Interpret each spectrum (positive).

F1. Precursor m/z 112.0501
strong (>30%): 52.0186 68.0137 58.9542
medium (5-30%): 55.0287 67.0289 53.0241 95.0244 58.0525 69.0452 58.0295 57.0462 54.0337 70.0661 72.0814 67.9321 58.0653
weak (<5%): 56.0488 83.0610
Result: Ion C4H6N3O+, likely [M+H]+ of C4H5N3O; structure open. Eluted at 17 s.
Peak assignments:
52.0186 C3H2N+ (CH4N2O lost)
54.0337 C3H4N+ (CH2N2O lost)
55.0287 C2H3N2+ (C2H3NO lost)
56.0488 C3H6N+ (CN2O lost)
58.0295 C2H4NO+ (C2H2N2 lost)
67.0289 C3H3N2+ (CH3NO lost)
68.0137 C3H2NO+ (CH4N2 lost)
69.0452 C3H5N2+ (HNCO lost)
95.0244 C4H3N2O+ (NH3 lost)

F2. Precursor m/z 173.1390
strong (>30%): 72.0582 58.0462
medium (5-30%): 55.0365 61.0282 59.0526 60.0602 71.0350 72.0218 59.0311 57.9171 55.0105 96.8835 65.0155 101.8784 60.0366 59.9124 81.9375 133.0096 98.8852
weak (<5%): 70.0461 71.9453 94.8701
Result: No annotation. Eluted at 19 s.

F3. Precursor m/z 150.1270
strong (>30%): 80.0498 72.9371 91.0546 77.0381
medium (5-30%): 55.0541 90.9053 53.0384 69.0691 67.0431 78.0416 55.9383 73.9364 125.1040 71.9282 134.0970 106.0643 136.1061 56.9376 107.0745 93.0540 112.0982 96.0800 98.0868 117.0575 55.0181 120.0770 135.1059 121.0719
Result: Composition C10H16N+; not identified further. Eluted at 45 s.
Peak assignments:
53.0384 C4H5+ (C6H11N lost)
55.0541 C4H7+ (C6H9N lost)
69.0691 C5H9+ (C5H7N lost)
77.0381 C6H5+ (C4H11N lost)
80.0498 C5H6N+ (C5H10 lost)
91.0546 C7H7+ (C3H9N lost)
96.0800 C6H10N+ (C4H6 lost)
106.0643 C7H8N+ (C3H8 lost)
134.0970 C9H12N+ (CH4 lost)

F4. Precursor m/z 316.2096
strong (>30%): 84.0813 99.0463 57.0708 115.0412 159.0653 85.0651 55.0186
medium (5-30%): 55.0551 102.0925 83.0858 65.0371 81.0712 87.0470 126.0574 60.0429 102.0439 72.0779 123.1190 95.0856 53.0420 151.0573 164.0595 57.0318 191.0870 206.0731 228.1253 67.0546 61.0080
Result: Ion C16H30NO5+, likely [M+H]+ of C16H29NO5; structure open. Eluted at 49 s.
Candidates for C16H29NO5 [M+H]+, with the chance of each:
COC(=O)CCC(=O)OCCN1C(C)(C)CC(O)CC1(C)C (49%)
C=C(CC(=O)OC)OOCCN1C(C)(C)CC(O)CC1(C)C (15%)
COC(=O)CCC(=O)OCCN1C(C)(C)CCC(O)C1(C)C (6%)
not listed (30%)
Peak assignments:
55.0186 C3H3O+
55.0551 C4H7+
57.0708 C4H9+
60.0429 C2H6NO+
65.0371 C5H5+
67.0546 C5H7+
81.0712 C6H9+
83.0858 C6H11+
84.0813 C5H10N+
85.0651 C5H9O+
95.0856 C7H11+
102.0925 C5H12NO+
159.0653 C7H11O4+

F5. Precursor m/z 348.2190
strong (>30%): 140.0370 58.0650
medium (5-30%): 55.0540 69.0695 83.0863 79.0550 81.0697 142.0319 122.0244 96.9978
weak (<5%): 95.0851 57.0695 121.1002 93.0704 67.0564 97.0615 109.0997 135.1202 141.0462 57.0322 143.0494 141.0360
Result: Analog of FA 14:1 amide of taurine; mass difference +14.0157, +CH2. (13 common, 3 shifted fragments) So [M+H]+ of C17H33NO4S. The link is tentative. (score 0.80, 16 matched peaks). Eluted at 123 s.
Peak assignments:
55.0540 C4H7+
57.0322 C3H5O+
57.0695 C4H9+
69.0695 C5H9+
79.0550 C6H7+
81.0697 C6H9+
83.0863 C6H11+
93.0704 C7H9+
95.0851 C7H11+
109.0997 C8H13+
121.1002 C9H13+
122.0244 C6H4NO2+
140.0370 C3H10NO3S+

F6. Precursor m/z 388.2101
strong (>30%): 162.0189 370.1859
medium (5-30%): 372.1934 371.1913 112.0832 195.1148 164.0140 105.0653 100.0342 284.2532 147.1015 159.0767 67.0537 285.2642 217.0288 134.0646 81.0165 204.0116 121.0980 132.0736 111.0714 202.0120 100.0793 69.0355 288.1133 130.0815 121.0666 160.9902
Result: Unassigned. Eluted at 125 s.

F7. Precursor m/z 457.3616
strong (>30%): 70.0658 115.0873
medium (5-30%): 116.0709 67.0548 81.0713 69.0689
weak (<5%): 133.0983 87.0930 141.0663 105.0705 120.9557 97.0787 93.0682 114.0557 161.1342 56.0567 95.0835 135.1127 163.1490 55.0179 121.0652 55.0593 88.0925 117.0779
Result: Composition C25H49N2O5+; not identified further. Eluted at 145 s.
Peak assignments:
67.0548 C5H7+
69.0689 C5H9+
70.0658 C4H8N+
115.0873 C5H11N2O+
116.0709 C5H10NO2+
133.0983 C5H13N2O2+

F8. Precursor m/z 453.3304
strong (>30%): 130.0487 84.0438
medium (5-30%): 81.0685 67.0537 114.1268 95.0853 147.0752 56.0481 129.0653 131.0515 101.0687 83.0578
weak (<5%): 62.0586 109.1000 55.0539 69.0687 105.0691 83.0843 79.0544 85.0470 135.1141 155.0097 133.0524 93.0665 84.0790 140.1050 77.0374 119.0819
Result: Composition C25H45N2O5+; not identified further. Eluted at 159 s.
Peak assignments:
55.0539 C4H7+
56.0481 C3H6N+
62.0586 C2H8NO+
67.0537 C5H7+
69.0687 C5H9+
81.0685 C6H9+
84.0438 C4H6NO+
95.0853 C7H11+
105.0691 C8H9+
109.1000 C8H13+
114.1268 C7H16N+
129.0653 C5H9N2O2+
130.0487 C5H8NO3+
147.0752 C5H11N2O3+

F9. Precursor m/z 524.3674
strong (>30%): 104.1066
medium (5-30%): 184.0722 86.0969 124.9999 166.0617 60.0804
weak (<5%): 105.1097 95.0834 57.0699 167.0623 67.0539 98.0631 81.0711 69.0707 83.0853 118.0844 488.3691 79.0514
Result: Level 3: C26H54NO7P | [M+H]+ | LPC 18:0 or isomer. The spectrum gives chain length, not branching or attachment site. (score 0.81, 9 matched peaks). Eluted at 162 s.
Peak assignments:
81.0711 C6H9+
86.0969 C5H12N+
104.1066 C5H14NO+
124.9999 C2H6O4P+
166.0617 C5H13NO3P+
184.0722 C5H15NO4P+

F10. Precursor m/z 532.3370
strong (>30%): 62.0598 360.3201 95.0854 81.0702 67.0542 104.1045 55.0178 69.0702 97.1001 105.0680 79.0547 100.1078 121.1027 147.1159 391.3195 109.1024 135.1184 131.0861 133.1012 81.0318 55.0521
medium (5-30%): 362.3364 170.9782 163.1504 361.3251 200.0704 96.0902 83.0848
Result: LPE 22:3, C27H50NO7P, [M+H]+; lysophosphatidylethanolamine by its class-specific fragments. The chain is known only by its carbons and double bonds. Eluted at 178 s.
Peak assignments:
55.0178 C3H3O+
62.0598 C2H8NO+
67.0542 C5H7+
69.0702 C5H9+
79.0547 C6H7+
81.0702 C6H9+
83.0848 C6H11+
95.0854 C7H11+
97.1001 C7H13+
109.1024 C8H13+
131.0861 C10H11+
133.1012 C10H13+
147.1159 C11H15+
200.0704 C12H10NO2+
391.3195 C25H43O3+

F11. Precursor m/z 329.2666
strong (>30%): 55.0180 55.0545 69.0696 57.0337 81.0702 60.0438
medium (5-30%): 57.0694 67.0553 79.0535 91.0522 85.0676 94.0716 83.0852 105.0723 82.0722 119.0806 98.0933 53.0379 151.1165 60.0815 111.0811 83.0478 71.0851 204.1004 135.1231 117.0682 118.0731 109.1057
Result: Ion C19H37O4+, likely [M+H]+ of C19H36O4; structure open. Eluted at 185 s.
Peak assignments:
53.0379 C4H5+
55.0180 C3H3O+
55.0545 C4H7+
57.0337 C3H5O+
57.0694 C4H9+
67.0553 C5H7+
69.0696 C5H9+
71.0851 C5H11+
79.0535 C6H7+
81.0702 C6H9+
83.0478 C5H7O+
83.0852 C6H11+
111.0811 C7H11O+
117.0682 C9H9+

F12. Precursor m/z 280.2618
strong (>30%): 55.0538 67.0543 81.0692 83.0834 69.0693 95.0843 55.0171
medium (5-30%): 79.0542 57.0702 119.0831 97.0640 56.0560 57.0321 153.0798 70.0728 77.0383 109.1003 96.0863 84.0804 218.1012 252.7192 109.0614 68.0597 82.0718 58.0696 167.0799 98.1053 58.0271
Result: Composition C18H34NO+; not identified further. Eluted at 194 s.
Peak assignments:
55.0171 C3H3O+
55.0538 C4H7+
57.0321 C3H5O+
57.0702 C4H9+
67.0543 C5H7+
69.0693 C5H9+
77.0383 C6H5+
79.0542 C6H7+
81.0692 C6H9+
84.0804 C5H10N+
95.0843 C7H11+
97.0640 C6H9O+
109.1003 C8H13+

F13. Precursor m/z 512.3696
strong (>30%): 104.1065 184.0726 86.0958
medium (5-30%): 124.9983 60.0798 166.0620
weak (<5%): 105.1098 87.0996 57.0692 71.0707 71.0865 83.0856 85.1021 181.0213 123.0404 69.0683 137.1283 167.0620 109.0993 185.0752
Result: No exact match. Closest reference: LPC 16:0 ([M]+ 496.3398), shifted by +16.0313 (+CH4). (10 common, 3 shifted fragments) That gives C25H55NO7P+. The link is tentative. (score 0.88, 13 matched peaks). Eluted at 198 s.
Peak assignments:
57.0692 C4H9+
60.0798 C3H10N+
71.0865 C5H11+
83.0856 C6H11+
85.1021 C6H13+
86.0958 C5H12N+
104.1065 C5H14NO+
124.9983 C2H6O4P+
184.0726 C5H15NO4P+

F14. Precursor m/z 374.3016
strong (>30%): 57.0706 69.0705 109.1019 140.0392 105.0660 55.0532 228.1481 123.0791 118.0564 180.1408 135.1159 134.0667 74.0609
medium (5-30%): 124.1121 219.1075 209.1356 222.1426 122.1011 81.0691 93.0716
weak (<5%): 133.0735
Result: Composition C22H41NNaO2+; not identified further. This ion alone may not settle the call. Eluted at 247 s.
Peak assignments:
55.0532 C4H7+
57.0706 C4H9+
69.0705 C5H9+
74.0609 C3H8NO+
81.0691 C6H9+
109.1019 C8H13+
124.1121 C8H14N+
135.1159 C10H15+

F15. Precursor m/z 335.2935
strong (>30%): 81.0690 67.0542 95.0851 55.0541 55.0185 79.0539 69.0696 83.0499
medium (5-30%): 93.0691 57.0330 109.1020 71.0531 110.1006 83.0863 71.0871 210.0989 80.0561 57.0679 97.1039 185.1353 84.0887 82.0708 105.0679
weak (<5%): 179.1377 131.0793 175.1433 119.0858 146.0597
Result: Composition C22H39O2+; not identified further. Eluted at 248 s.
Peak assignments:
55.0185 C3H3O+
55.0541 C4H7+
57.0330 C3H5O+
67.0542 C5H7+
69.0696 C5H9+
79.0539 C6H7+
81.0690 C6H9+
83.0499 C5H7O+
83.0863 C6H11+
93.0691 C7H9+
95.0851 C7H11+
109.1020 C8H13+

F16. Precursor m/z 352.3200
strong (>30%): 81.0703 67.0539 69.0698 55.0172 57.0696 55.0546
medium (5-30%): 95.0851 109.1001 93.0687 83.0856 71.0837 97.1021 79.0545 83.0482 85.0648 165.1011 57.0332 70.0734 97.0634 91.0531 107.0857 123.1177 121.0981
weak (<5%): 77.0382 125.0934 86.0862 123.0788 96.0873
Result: Composition C22H42NO2+; not identified further. Eluted at 248 s.
Peak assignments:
55.0172 C3H3O+
55.0546 C4H7+
57.0332 C3H5O+
57.0696 C4H9+
67.0539 C5H7+
69.0698 C5H9+
77.0382 C6H5+
79.0545 C6H7+
81.0703 C6H9+
83.0482 C5H7O+
83.0856 C6H11+
85.0648 C5H9O+
91.0531 C7H7+
93.0687 C7H9+
95.0851 C7H11+
97.0634 C6H9O+
97.1021 C7H13+
107.0857 C8H11+
109.1001 C8H13+
123.1177 C9H15+

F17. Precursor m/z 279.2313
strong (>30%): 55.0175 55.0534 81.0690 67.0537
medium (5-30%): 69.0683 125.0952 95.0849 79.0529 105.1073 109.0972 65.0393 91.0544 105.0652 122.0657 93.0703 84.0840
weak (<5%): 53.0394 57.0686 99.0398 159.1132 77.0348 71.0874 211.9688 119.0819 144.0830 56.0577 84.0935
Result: Composition C18H31O2+; not identified further. Eluted at 250 s.
Peak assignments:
53.0394 C4H5+
55.0175 C3H3O+
55.0534 C4H7+
57.0686 C4H9+
65.0393 C5H5+
67.0537 C5H7+
69.0683 C5H9+
79.0529 C6H7+
81.0690 C6H9+
91.0544 C7H7+
93.0703 C7H9+
95.0849 C7H11+
125.0952 C8H13O+

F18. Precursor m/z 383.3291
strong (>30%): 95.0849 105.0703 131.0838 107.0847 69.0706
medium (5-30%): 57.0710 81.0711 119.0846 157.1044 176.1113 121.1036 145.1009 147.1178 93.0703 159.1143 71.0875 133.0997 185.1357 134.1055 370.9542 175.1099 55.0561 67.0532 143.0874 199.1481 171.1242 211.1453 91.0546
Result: Composition C27H43O+; not identified further. Eluted at 270 s.
Candidates, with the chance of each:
alfacalcidol, C=C1C(=CC=C2CCCC3(C)C2CCC3C(C)CCCC(C)C)CC(O)CC1O as [M+H-H2O]+ (24%)
cholest-5-ene-3beta,7alpha,26-triol, CC(CO)CCCC(C)C1CCC2C3C(O)C=C4CC(O)CCC4(C)C3CCC12C as [M+H-2H2O]+ (5%)
7alpha,25-dihydroxycholesterol, CC(CCCC(C)(C)O)C1CCC2C3C(O)C=C4CC(O)CCC4(C)C3CCC12C as [M+H-2H2O]+ (4%)
not listed (67%)
Peak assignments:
57.0710 C4H9+
67.0532 C5H7+
69.0706 C5H9+
81.0711 C6H9+
91.0546 C7H7+
93.0703 C7H9+
95.0849 C7H11+
105.0703 C8H9+
107.0847 C8H11+
119.0846 C9H11+
133.0997 C10H13+
145.1009 C11H13+
147.1178 C11H15+
175.1099 C12H15O+
199.1481 C15H19+

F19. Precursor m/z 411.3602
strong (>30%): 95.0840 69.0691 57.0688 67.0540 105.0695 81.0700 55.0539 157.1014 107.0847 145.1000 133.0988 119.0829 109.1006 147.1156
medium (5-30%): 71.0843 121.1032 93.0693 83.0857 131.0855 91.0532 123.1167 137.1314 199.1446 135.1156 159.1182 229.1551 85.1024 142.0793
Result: Composition C29H47O+; not identified further. Eluted at 281 s.
Peak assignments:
55.0539 C4H7+
57.0688 C4H9+
67.0540 C5H7+
69.0691 C5H9+
71.0843 C5H11+
81.0700 C6H9+
83.0857 C6H11+
85.1024 C6H13+
91.0532 C7H7+
93.0693 C7H9+
95.0840 C7H11+
105.0695 C8H9+
107.0847 C8H11+
109.1006 C8H13+
123.1167 C9H15+
131.0855 C10H11+
135.1156 C10H15+
137.1314 C10H17+
145.1000 C11H13+
147.1156 C11H15+
157.1014 C12H13+

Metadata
Source given for the study: Marine sponges, algae and tunicates
Study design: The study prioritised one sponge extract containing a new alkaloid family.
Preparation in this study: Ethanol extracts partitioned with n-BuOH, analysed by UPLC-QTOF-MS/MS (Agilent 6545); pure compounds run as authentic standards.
Material: marine sponge n-BuOH extract
Extract: n-BuOH partition of EtOH extract
Method: UPLC-QTOF MS/MS, Agilent 6545
Title: Marine Specimens Lab
